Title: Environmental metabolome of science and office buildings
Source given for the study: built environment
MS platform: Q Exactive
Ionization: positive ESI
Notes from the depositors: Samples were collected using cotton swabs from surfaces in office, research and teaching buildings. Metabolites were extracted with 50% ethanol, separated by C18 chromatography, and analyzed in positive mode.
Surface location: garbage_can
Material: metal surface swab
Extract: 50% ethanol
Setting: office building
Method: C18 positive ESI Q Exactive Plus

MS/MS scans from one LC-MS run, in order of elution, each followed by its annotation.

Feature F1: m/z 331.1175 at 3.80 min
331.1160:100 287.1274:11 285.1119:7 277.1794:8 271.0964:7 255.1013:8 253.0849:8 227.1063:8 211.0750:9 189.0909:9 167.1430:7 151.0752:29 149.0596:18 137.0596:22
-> Likely formula C18H18O6 ([M+H]+, ion C18H19O6+). (p = 0.76)

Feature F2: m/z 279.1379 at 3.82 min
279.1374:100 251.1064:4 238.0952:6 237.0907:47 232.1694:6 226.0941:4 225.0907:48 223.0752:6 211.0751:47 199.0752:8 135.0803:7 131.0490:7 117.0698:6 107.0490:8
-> Ion formula C19H19O2+; adduct and structure open. (p = 0.99)

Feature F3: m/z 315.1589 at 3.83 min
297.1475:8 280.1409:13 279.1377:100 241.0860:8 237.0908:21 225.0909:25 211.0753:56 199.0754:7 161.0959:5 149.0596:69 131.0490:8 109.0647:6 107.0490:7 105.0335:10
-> Ion formula C19H23O4+; adduct and structure open. (p = 1.00)

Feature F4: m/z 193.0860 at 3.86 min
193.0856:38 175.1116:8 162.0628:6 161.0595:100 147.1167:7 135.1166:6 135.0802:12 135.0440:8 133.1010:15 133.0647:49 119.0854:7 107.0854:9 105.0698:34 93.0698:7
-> Ion formula C11H13O3+; adduct and structure open. (p = 1.00)

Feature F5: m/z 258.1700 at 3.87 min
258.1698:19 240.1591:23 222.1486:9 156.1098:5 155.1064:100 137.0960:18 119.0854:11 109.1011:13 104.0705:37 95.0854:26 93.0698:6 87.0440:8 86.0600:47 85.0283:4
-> Likely formula C13H23NO4 ([M+H]+, ion C13H24NO4+). (p = 0.89)

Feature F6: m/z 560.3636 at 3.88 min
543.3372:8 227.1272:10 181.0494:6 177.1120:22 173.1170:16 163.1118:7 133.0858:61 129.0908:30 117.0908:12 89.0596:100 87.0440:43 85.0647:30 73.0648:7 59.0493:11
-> Likely formula C25H50O12 ([M+NH4]+, ion C25H54NO12+). (p = 0.92).
Possible structures for C25H50O12 [M+NH4]+ (probability): C=CCOCCOCCOCCOCCOCCOCCOCCOCCOCCOCCOCCO: 44%; CC(C)(C)OC(=O)CCOCCOCCOCCOCCOCCOCCOCCOCCOCCO: 5%; C=C(C)OCCOCCOCCOCCOCCOCCOCCOCCOCCOCCOCCO (in silico): 3%; other: 48%

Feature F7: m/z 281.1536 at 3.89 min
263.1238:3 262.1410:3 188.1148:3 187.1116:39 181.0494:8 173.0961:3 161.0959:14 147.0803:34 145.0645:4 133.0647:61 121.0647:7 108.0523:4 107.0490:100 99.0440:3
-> Ion formula C19H21O2+; adduct and structure open. (p = 0.98)

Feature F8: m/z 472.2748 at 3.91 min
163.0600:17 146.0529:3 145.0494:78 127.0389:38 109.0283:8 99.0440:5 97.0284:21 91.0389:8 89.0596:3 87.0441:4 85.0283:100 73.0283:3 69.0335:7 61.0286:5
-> Likely formula C20H38O11 ([M+NH4]+, ion C20H42NO11+). Likely class: Fatty Acyls. (p = 0.99).
Possible structures for C20H38O11 [M+NH4]+ (probability): CCCCCCCCOC1OC(CO)C(OC2OC(CO)C(O)C(O)C2O)C(O)C1O: 18%; other: 82%

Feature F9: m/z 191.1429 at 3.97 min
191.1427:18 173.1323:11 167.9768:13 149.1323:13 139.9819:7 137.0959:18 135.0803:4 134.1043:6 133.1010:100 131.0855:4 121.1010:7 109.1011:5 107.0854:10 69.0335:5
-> Ion formula C13H19O+; adduct and structure open. (p = 1.00).
Possible structures (probability): CC1=CC(=O)CC(C)(C)C1C=CC(C)O as [M+H-H2O]+: 4%; 4-(2,6,6-Trimethylcyclohexa-1,3-dienyl)but-3-en-2-one, CC(=O)C=CC1=C(C)C=CCC1(C)C as [M+H]+: 4%; CC(=O)C=CC1C(C)=CCC(O)C1(C)C as [M+H-H2O]+: 4%; Megastigmatrienone, C=CC=CC1C(C)=CC(=O)CC1(C)C as [M+H]+: 3%; other: 85%

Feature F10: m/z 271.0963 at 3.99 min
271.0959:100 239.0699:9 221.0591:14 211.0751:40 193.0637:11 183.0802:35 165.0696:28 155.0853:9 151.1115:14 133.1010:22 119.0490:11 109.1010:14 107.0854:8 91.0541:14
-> Ion formula C16H15O4+; adduct and structure open. (p = 1.00)

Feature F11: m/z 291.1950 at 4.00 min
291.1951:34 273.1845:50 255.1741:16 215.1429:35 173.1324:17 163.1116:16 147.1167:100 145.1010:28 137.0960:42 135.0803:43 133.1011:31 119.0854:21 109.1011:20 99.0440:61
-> Ion formula C18H27O3+; adduct and structure open. (p = 1.00)

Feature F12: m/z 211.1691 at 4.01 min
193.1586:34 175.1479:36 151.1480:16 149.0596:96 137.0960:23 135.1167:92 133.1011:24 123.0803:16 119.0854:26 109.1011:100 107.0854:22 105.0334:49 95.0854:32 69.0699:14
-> Likely formula C13H22O2 ([M+H]+, ion C13H23O2+). (p = 0.98)

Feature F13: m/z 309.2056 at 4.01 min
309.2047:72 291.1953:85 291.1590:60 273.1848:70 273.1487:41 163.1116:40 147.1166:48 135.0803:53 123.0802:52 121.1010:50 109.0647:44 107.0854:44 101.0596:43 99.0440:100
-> Ion formula C18H29O4+; adduct and structure open. (p = 1.00)

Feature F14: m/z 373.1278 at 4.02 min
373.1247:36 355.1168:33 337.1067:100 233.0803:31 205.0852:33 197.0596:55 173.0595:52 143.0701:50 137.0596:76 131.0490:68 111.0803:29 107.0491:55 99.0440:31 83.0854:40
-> Tentative composition C20H21O7+. (p = 0.84)

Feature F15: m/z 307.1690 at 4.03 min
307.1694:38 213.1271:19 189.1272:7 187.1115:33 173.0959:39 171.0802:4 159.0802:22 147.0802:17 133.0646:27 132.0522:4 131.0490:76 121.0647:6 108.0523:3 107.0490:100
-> Ion formula C21H23O2+; adduct and structure open. (p = 0.98)

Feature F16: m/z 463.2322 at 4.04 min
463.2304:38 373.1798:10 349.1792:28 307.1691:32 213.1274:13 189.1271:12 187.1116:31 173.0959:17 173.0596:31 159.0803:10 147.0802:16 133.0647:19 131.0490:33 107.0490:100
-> Level 3: C25H34O8 | [M+H]+ | 2-[1,7-bis(4-hydroxyphenyl)heptan-3-yloxy]-6-(hydroxymethyl)oxane-3,4,5-triol or isomer | OCC1OC(OC(CCCCc2ccc(O)cc2)CCc2ccc(O)cc2)C(O)C(O)C1O

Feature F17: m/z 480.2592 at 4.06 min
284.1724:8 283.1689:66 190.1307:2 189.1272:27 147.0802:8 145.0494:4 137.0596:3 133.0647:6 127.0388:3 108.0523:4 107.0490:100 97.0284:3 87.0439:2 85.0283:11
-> 2-[1,7-bis(4-hydroxyphenyl)heptan-3-yloxy]-6-(hydroxymethyl)oxane-3,4,5-triol, C25H34O8, [M+NH4]+, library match (level 2). SMILES OCC1OC(OC(CCCCc2ccc(O)cc2)CCc2ccc(O)cc2)C(O)C(O)C1O No standard was run, so an isomer is possible.

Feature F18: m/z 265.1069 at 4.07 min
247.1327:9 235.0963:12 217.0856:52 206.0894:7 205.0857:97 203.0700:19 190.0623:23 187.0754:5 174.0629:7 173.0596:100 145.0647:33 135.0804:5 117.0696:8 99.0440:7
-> Ion formula C14H17O5+; adduct and structure open. (p = 1.00)

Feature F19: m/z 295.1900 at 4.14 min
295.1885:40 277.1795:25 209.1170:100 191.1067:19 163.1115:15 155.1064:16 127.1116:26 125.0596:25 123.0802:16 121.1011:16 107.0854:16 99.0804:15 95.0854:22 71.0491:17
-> Ion formula C17H27O4+; adduct and structure open. (p = 1.00)

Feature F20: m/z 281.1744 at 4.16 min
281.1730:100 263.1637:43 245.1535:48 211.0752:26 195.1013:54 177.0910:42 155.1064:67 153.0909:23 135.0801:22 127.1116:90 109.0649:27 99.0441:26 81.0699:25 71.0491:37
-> Ion formula C16H25O4+; adduct and structure open. (p = 0.99)

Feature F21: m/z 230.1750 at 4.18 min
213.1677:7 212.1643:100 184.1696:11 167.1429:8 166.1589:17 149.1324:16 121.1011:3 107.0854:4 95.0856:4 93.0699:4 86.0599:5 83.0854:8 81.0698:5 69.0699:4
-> Likely formula C12H23NO3 ([M+H]+, ion C12H24NO3+). Likely class: Fatty Acyls. (p = 0.97).
Possible structures for C12H23NO3 [M+H]+ (probability): 12-amino-12-oxododecanoic acid, NC(=O)CCCCCCCCCCC(=O)O (in silico): 21%; other: 79%

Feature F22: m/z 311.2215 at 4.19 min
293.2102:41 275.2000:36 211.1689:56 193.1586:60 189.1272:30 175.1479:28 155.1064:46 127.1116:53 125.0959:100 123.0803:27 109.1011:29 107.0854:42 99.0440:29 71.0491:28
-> Ion formula C18H31O4+; adduct and structure open. (p = 1.00)

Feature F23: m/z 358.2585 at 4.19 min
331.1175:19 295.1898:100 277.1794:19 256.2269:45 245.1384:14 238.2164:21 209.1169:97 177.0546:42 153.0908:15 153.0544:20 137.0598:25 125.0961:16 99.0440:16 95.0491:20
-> Ion formula C19H36NO5+; adduct and structure open. (p = 0.95)

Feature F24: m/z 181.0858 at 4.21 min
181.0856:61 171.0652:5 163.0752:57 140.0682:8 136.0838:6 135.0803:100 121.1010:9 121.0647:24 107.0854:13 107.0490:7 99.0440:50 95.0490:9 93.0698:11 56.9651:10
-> Ion formula C10H13O3+; adduct and structure open. (p = 1.00)

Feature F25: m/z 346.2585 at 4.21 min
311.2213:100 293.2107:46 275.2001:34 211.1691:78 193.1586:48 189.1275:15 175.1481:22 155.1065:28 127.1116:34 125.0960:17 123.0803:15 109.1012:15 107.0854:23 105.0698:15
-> Likely formula C18H32O5 ([M+NH4]+, ion C18H36NO5+). (p = 0.92)

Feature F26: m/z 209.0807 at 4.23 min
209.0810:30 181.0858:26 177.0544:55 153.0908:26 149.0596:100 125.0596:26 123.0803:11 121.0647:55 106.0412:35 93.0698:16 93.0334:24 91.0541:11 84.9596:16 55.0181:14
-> Ion formula C11H13O4+; adduct and structure open. (p = 1.00)

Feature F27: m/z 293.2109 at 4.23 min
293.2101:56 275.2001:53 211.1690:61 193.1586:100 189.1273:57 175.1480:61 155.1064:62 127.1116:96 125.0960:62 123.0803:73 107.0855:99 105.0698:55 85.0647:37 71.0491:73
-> Ion formula C18H29O3+; adduct and structure open. (p = 1.00)

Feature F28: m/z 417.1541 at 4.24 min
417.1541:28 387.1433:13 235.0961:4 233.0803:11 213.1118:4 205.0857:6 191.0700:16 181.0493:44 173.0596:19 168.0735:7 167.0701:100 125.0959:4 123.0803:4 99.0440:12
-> Ion formula C22H25O8+; adduct and structure open. (p = 0.96)

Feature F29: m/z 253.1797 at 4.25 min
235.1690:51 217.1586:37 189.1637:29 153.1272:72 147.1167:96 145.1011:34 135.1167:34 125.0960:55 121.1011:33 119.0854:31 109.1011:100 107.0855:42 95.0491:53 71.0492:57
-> Ion formula C15H25O3+; adduct and structure open. (p = 1.00)

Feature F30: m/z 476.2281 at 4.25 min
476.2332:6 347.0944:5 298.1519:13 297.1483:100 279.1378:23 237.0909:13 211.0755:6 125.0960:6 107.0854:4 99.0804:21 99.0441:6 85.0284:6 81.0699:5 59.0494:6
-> Likely formula C25H30O8 ([M+NH4]+, ion C25H34NO8+). (p = 0.97).
Possible structures for C25H30O8 [M+NH4]+ (probability): O=C1CCCCc2ccc(O)c(c2)-c2cc(ccc2OC2OC(CO)C(O)C(O)C2O)CC1: 14%; O=C1CCCCc2ccc(OC3OC(CO)C(O)C(O)C3O)c(c2)Oc2ccc(cc2)CC1: 11%; other: 75%
